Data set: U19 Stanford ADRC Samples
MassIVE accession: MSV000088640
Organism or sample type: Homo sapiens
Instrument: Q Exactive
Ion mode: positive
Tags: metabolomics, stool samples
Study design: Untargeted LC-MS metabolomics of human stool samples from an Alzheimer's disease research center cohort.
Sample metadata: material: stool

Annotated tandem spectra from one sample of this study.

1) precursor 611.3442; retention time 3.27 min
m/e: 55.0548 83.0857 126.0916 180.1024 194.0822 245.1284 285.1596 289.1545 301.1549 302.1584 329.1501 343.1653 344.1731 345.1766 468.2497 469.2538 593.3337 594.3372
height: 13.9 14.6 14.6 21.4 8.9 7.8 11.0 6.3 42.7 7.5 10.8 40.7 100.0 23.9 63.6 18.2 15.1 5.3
annotation: [C4H7+] [C6H11+] [C7H12NO+] [C10H14NO2+] [C10H12NO3+] [C14H17N2O2+] [C17H21N2O2+] [C16H21N2O3+] [C17H21N2O3+] - [C18H21N2O4+] [C19H23N2O4+] [C19H24N2O4+•] - [C26H34N3O5+] - [C33H45N4O6+] -
Annotation: C33H47N4O7+; most likely C33H46N4O7 as [M+H]+. No structure assigned. Class: Tetrapyrroles and derivatives. Estimated probability 0.97.

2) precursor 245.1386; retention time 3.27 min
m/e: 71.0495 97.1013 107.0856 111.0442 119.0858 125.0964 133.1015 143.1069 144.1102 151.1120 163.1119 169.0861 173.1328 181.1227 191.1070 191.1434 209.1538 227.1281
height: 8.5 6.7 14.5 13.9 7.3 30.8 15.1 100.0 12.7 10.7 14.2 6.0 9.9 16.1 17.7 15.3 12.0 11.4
annotation: [C4H7O+] [C7H13+] [C8H11+] [C6H7O2+] [C9H11+] [C8H13O+] [C10H13+] [C8H15O2+] - [C10H15O+] [C11H15O+] [C9H13O3+] - [C11H17O2+] [C12H15O2+] - - [C12H19O4+]
Annotation: C12H21O5+; most likely C12H20O5 as [M+H]+. No structure assigned. Estimated probability 0.97.

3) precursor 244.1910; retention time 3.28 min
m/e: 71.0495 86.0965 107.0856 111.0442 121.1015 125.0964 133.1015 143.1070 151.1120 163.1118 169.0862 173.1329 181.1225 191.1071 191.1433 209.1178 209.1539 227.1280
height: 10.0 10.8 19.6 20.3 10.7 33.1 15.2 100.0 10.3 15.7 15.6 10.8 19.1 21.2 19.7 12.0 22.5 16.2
annotation: [C4H7O+] - [C8H11+] [C6H7O2+] [C9H13+] [C8H13O+] [C10H13+] [C8H15O2+] [C10H15O+] [C11H15O+] - [C13H17+] [C11H17O2+] - [C13H19O+] - [C13H21O2+] -
Annotation: C13H26NO3+; most likely C13H22O3 as [M+NH4]+. No structure assigned. Estimated probability 0.95.

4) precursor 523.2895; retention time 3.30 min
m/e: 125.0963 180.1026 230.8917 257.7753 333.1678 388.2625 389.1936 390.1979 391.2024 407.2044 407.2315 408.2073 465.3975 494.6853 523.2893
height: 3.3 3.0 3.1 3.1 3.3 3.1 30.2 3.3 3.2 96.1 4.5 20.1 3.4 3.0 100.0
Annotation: No annotation.

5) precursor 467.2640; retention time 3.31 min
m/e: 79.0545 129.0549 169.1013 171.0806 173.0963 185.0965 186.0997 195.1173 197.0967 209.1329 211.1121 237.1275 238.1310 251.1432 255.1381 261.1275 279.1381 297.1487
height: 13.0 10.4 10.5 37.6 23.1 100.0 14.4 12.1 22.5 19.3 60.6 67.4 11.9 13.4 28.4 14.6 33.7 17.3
annotation: [C6H7+] [C6H9O3+] [C13H13+] [C12H11O+] [C12H13O+] [C13H13O+] - [C15H15+] [C14H13O+] [C16H17+] [C15H15O+] [C17H17O+] - [C18H19O+] [C17H19O2+] - - -
Annotation: C25H39O8+; most likely C25H38O8 as [M+H]+. No structure assigned. Estimated probability 0.93.

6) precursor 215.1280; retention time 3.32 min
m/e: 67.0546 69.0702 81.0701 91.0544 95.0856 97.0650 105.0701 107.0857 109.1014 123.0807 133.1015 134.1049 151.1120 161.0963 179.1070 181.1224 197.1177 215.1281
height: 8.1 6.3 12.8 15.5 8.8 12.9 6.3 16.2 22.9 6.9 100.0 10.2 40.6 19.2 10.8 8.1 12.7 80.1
annotation: [C5H7+] [C5H9+] [C6H9+] [C7H7+] [C7H11+] [C6H9O+] [C8H9+] [C8H11+] [C8H13+] [C8H11O+] [C10H13+] - [C10H15O+] [C11H13O+] [C11H15O2+] - [C11H17O3+] [C11H19O4+ precursor]
Annotation: Ion formula C11H19O4+; adduct and structure open. Estimated probability 1.00.

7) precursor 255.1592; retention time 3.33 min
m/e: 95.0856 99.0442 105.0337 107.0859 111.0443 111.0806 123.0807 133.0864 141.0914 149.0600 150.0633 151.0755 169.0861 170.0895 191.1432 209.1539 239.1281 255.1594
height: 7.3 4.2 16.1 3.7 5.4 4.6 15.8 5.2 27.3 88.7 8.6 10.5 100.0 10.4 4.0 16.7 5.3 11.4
annotation: [C7H11+] [C5H7O2+] [C7H5O+] - [C6H7O2+] [C7H11O+] [C8H11O+] - [C8H13O2+] - - [C9H11O2+] [C9H13O3+] - - [C13H21O2+] [C13H19O4+] [C14H23O4+ precursor]
Annotation: C14H23O4+; most likely C14H22O4 as [M+H]+. No structure assigned. Estimated probability 0.94.

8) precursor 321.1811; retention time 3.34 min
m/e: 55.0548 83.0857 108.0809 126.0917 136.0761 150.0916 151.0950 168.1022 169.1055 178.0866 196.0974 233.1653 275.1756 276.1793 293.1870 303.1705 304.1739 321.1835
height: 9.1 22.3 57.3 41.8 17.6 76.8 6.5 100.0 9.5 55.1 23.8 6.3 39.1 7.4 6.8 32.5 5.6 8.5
annotation: [C4H7+] [C6H11+] [C7H10N+] [C7H12NO+] [C8H10NO+] [C9H12NO+] - [C9H14NO2+] - [C10H12NO2+] [C10H14NO3+] [C14H21N2O+] [C16H23N2O2+] - [C16H25N2O3+] [C17H23N2O3+] - [C17H25N2O4+ precursor]
Annotation: Ion formula C17H25N2O4+; adduct and structure open. Estimated probability 1.00.

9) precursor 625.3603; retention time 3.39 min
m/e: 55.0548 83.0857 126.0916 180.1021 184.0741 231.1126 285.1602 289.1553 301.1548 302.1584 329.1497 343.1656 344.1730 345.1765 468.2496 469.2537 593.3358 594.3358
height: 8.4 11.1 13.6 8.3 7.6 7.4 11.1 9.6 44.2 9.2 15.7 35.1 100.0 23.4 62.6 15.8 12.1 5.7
annotation: [C4H7+] [C6H11+] [C7H12NO+] [C10H14NO2+] - [C13H15N2O2+] [C17H21N2O2+] [C16H21N2O3+] [C17H21N2O3+] - [C18H21N2O4+] [C19H23N2O4+] [C19H24N2O4+•] - [C26H34N3O5+] - [C33H45N4O6+] -
Annotation: C34H49N4O7+; most likely C34H48N4O7 as [M+H]+. No structure assigned. Class: Tetrapyrroles and derivatives. Estimated probability 0.96.

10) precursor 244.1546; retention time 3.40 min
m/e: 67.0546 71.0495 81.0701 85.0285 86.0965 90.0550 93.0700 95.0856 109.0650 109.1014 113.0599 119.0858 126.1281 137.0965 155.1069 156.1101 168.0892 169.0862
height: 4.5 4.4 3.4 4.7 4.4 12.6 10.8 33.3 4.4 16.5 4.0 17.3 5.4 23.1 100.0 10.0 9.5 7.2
annotation: [C5H7+] [C4H7O+] - [C4H5O2+] [C5H12N+] [C3H8NO2+] [C7H9+] [C7H11+] [C7H9O+] [C8H13+] [C6H9O2+] [C9H11+] [C8H16N+] [C9H13O+] [C9H15O2+] - - [C9H13O3+]
Annotation: Ion formula C12H22NO4+; adduct and structure open. Estimated probability 1.00.

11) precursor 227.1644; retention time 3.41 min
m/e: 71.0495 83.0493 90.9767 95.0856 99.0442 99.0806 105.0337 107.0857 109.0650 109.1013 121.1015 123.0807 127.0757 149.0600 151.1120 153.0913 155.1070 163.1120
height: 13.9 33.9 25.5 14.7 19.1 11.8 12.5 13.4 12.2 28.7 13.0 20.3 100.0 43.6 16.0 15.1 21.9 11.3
annotation: [C4H7O+] [C5H7O+] - [C7H11+] [C5H7O2+] [C6H11O+] [C7H5O+] [C8H11+] [C7H9O+] [C8H13+] [C9H13+] [C8H11O+] [C7H11O2+] - [C10H15O+] [C9H13O2+] [C9H15O2+] [C11H15O+]
Annotation: C13H23O3+; most likely C13H22O3 as [M+H]+. No structure assigned. Estimated probability 0.93.

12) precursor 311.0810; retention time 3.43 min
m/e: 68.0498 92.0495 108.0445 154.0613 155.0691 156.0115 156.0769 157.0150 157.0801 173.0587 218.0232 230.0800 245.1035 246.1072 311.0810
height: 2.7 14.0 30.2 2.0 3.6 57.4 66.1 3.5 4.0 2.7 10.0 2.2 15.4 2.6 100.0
annotation: - [C6H6N+] [C6H6NO+] [C6H8N3O2+] - [C6H6NO2S+] [C6H10N3O2+] - - - [C6H8N3O4S+] - [C12H13N4O2+] - [C12H15N4O4S+ precursor]
Annotation: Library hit: Sulfadimethoxine; C12H14N4O4S; [M+H]+; n1c(NS(=O)(=O)c2ccc(N)cc2)cc(OC)nc1OC. Ambiguous: Sulfadoxine (COc1ncnc(NS(=O)(=O)c2ccc(N)cc2)c1OC) fits too.

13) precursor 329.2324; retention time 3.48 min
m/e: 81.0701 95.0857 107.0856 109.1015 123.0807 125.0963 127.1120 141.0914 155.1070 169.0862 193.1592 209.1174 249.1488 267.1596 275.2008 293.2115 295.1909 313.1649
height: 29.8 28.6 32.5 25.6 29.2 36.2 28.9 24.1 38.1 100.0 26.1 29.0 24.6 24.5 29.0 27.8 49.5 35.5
annotation: [C6H9+] [C7H11+] [C8H11+] [C8H13+] [C8H11O+] [C8H13O+] [C8H15O+] [C8H13O2+] [C9H15O2+] [C9H13O3+] [C13H21O+] - [C15H21O3+] [C15H23O4+] [C18H27O2+] [C18H29O3+] [C17H27O4+] -
Annotation: C18H33O5+; most likely C18H32O5 as [M+H]+. No structure assigned. Estimated probability 0.80.

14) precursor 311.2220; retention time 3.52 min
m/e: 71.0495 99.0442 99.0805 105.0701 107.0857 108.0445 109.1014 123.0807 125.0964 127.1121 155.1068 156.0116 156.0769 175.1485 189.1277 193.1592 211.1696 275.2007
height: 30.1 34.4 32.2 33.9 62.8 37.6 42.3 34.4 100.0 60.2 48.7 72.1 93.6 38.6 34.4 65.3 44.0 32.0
annotation: [C4H7O+] [C5H7O2+] [C6H11O+] [C8H9+] [C8H11+] - [C8H13+] [C8H11O+] [C8H13O+] [C8H15O+] [C9H15O2+] - - [C13H19+] - [C13H21O+] [C13H23O2+] [C18H27O2+]
Annotation: Ion formula C18H31O4+; adduct and structure open. Estimated probability 0.99.

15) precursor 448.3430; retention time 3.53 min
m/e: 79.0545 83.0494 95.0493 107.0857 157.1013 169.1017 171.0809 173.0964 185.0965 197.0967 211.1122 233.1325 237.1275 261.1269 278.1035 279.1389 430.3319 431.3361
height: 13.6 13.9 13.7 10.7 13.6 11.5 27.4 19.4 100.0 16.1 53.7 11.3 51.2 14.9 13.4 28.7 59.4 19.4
annotation: [C6H7+] [C5H7O+] [C6H7O+] [C8H11+] [C12H13+] [C13H13+] [C12H11O+] [C12H13O+] [C13H13O+] [C14H13O+] [C15H15O+] [C18H17+] [C17H17O+] - - - [C27H44NO3+] -
Annotation: Ion formula C27H46NO4+; adduct and structure open. Estimated probability 0.97.

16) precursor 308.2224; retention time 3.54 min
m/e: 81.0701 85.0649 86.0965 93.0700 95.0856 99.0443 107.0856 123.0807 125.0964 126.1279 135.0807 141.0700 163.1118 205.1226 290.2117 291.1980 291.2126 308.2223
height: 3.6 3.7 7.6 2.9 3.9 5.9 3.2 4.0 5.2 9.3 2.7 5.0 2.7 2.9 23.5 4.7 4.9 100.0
annotation: [C6H9+] [C5H9O+] [C5H12N+] [C7H9+] [C7H11+] [C5H7O2+] [C8H11+] [C8H11O+] [C8H13O+] [C8H16N+] [C9H11O+] [C11H9+] [C11H15O+] [C13H17O2+] [C18H28NO2+] - - [C18H30NO3+ precursor]
Annotation: Ion formula C18H30NO3+; adduct and structure open. Estimated probability 1.00.

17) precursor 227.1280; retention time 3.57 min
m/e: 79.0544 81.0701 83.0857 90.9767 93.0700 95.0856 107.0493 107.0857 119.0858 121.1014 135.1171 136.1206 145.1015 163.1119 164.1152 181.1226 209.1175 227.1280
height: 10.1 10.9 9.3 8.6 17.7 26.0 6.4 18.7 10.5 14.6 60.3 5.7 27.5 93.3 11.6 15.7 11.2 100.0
annotation: [C6H7+] [C6H9+] [C6H11+] - [C7H9+] [C7H11+] [C7H7O+] [C8H11+] [C9H11+] [C9H13+] [C10H15+] - [C11H13+] [C11H15O+] - [C11H17O2+] [C12H17O3+] [C12H19O4+ precursor]
Annotation: C12H19O4+; most likely C12H18O4 as [M+H]+. No structure assigned. Estimated probability 0.92.

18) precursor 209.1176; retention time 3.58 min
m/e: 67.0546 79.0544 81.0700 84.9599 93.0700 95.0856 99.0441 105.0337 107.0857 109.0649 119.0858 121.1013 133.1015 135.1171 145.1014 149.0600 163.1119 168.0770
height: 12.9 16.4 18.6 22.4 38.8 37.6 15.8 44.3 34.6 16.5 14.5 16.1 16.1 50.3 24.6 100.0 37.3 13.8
annotation: [C5H7+] [C6H7+] [C6H9+] - [C7H9+] [C7H11+] [C5H7O2+] [C7H5O+] [C8H11+] [C7H9O+] [C9H11+] [C9H13+] [C10H13+] [C10H15+] [C11H13+] [C9H9O2+] [C11H15O+] -
Annotation: Ion formula C12H17O3+; adduct and structure open. Estimated probability 1.00.

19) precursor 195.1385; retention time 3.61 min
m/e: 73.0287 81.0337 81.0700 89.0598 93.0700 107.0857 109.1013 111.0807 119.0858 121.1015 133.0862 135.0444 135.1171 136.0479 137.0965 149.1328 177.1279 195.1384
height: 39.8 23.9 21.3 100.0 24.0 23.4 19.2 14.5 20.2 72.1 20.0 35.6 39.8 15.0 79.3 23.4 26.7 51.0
annotation: [C3H5O2+] [C5H5O+] [C6H9+] - [C7H9+] [C8H11+] [C8H13+] [C7H11O+] [C9H11+] [C9H13+] - - [C10H15+] - [C9H13O+] [C11H17+] [C12H17O+] [C12H19O2+ precursor]
Annotation: Ion formula C12H19O2+; adduct and structure open. Estimated probability 1.00.

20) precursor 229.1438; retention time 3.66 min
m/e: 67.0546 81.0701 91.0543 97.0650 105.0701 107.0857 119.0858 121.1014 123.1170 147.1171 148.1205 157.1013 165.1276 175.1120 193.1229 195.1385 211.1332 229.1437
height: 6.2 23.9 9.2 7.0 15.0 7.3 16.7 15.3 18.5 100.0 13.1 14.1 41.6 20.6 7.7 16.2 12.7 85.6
annotation: [C5H7+] [C6H9+] [C7H7+] [C6H9O+] [C8H9+] [C8H11+] [C9H11+] [C9H13+] [C9H15+] [C11H15+] - [C12H13+] [C11H17O+] [C12H15O+] [C12H17O2+] - - [C12H21O4+ precursor]
Annotation: Level 3: C12H20O4 | [M+H]+ | FA 12:2;O2 or isomer. Only the carbons, unsaturation and extra oxygens of the chain are known. Compound class: fatty acid.

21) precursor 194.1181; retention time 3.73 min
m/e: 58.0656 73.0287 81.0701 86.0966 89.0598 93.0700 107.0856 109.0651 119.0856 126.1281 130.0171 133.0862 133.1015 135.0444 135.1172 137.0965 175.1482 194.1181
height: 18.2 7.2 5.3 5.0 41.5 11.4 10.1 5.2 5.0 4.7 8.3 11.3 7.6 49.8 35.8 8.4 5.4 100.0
annotation: [C3H8N+] [C3H5O2+] [C6H9+] [C5H12N+] - [C7H9+] [C8H11+] [C7H9O+] [C9H11+] - - - [C10H13+] [C8H7O2+] [C10H15+] [C9H13O+] - [C11H16NO2+ precursor]
Annotation: Ion formula C11H16NO2+; adduct and structure open. Estimated probability 1.00.
Ranked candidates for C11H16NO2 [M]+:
(4-carboxyphenyl)methyl-trimethylazanium, C[N+](C)(C)Cc1ccc(C(=O)O)cc1 15%
something else 85%

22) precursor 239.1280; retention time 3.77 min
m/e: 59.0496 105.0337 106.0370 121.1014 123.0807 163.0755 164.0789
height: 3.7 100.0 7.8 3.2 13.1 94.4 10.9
annotation: - [C7H5O+] - - [C8H11O+] [C10H11O2+] -
Annotation: C13H19O4+; most likely C13H18O4 as [M+H]+. No structure assigned. Estimated probability 0.96.
Ranked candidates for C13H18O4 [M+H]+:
2-[2-(2-methoxyethoxy)ethoxy]-1-phenylethanone, COCCOCCOCC(=O)c1ccccc1 14%
1-(2-hydroxypropoxy)propan-2-yl benzoate, CC(O)COCC(C)OC(=O)c1ccccc1 9%
something else 77%

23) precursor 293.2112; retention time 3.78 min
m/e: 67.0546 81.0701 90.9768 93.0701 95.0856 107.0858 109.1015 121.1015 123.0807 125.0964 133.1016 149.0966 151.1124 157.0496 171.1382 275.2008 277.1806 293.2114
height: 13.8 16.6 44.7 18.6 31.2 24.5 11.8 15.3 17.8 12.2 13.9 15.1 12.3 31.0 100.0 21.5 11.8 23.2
annotation: [C5H7+] [C6H9+] - [C7H9+] [C7H11+] [C8H11+] [C8H13+] [C9H13+] [C8H11O+] [C8H13O+] [C10H13+] [C10H13O+] [C10H15O+] - [C10H19O2+] [C18H27O2+] [C17H25O3+] [C18H29O3+ precursor]
Annotation: Ion formula C18H29O3+; adduct and structure open. Estimated probability 0.99.

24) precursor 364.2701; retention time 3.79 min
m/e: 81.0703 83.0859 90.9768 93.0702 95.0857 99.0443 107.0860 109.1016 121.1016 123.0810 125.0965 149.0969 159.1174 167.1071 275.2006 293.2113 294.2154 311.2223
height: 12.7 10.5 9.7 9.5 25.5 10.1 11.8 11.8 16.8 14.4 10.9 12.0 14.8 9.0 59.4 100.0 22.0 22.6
annotation: [C6H9+] [C6H11+] - [C7H9+] [C7H11+] [C5H7O2+] [C8H11+] [C8H13+] [C9H13+] [C8H11O+] [C8H13O+] [C10H13O+] [C12H15+] [C10H15O2+] [C18H27O2+] [C18H29O3+] - [C18H31O4+]
Annotation: C18H38NO6+; most likely C18H34O6 as [M+NH4]+. No structure assigned. Estimated probability 0.96.

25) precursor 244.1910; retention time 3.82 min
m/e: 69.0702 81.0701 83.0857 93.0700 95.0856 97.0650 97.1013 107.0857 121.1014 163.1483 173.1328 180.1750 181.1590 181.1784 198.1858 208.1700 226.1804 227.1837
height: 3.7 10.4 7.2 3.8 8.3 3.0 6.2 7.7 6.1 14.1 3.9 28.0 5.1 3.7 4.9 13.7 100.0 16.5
annotation: - [C6H9+] [C6H11+] - [C7H11+] - [C7H13+] [C8H11+] [C9H13+] [C12H19+] - [C12H22N+] [C12H21O+] - [C12H24NO+] [C13H22NO+] [C13H24NO2+] -
Annotation: C13H26NO3+; most likely C13H25NO3 as [M+H]+. No structure assigned. Estimated probability 0.98.
Ranked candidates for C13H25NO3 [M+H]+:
13-amino-13-oxotridecanoic acid, NC(=O)CCCCCCCCCCCC(=O)O (in silico) 21%
something else 79%

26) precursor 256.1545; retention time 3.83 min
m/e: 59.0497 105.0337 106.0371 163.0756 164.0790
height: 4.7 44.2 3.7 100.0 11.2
annotation: [C3H7O+] [C7H5O+] - [C10H11O2+] -
Annotation: Ion formula C13H22NO4+; adduct and structure open. Class: Benzene and substituted derivatives. Estimated probability 1.00.

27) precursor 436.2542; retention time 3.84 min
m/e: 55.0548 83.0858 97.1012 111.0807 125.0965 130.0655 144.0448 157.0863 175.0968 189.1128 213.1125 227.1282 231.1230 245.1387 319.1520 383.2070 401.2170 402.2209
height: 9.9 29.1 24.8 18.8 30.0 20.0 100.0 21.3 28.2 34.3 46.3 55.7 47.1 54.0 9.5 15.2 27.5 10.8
annotation: [C4H7+] [C6H11+] [C7H13+] [C7H11O+] [C8H13O+] - - [C8H13O3+] [C8H15O4+] [C9H17O4+] [C11H17O4+] [C12H19O4+] [C11H19O5+] [C12H21O5+] - [C20H31O7+] [C20H33O8+] -
Annotation: Ion formula C20H38NO9+; adduct and structure open. Estimated probability 0.98.

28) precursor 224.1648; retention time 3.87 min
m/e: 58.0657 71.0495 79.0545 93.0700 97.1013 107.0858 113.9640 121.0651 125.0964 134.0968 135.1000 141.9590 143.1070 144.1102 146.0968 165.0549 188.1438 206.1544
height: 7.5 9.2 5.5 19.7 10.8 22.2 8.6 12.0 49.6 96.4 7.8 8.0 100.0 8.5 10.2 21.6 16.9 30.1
annotation: [C3H8N+] [C4H7O+] [C6H7+] [C7H9+] [C7H13+] [C8H11+] - [C8H9O+] [C8H13O+] [C9H12N+] - - [C8H15O2+] - [C10H12N+] - [C13H18N+] [C13H20NO+]
Annotation: Ion formula C13H22NO2+; adduct and structure open. Estimated probability 1.00.

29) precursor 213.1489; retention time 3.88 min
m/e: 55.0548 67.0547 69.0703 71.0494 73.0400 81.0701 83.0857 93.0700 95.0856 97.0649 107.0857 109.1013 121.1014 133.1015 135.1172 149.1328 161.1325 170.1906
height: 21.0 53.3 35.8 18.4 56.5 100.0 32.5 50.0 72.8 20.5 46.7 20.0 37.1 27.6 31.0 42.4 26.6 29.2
annotation: [C4H7+] [C5H7+] [C5H9+] [C4H7O+] - [C6H9+] [C6H11+] [C7H9+] [C7H11+] [C6H9O+] [C8H11+] [C8H13+] [C9H13+] [C10H13+] [C10H15+] [C11H17+] - -
Annotation: Ion formula C12H21O3+; adduct and structure open. Estimated probability 1.00.
Ranked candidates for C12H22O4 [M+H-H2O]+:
Dodecanedioic acid, O=C(O)CCCCCCCCCCC(=O)O 13%
something else 87%
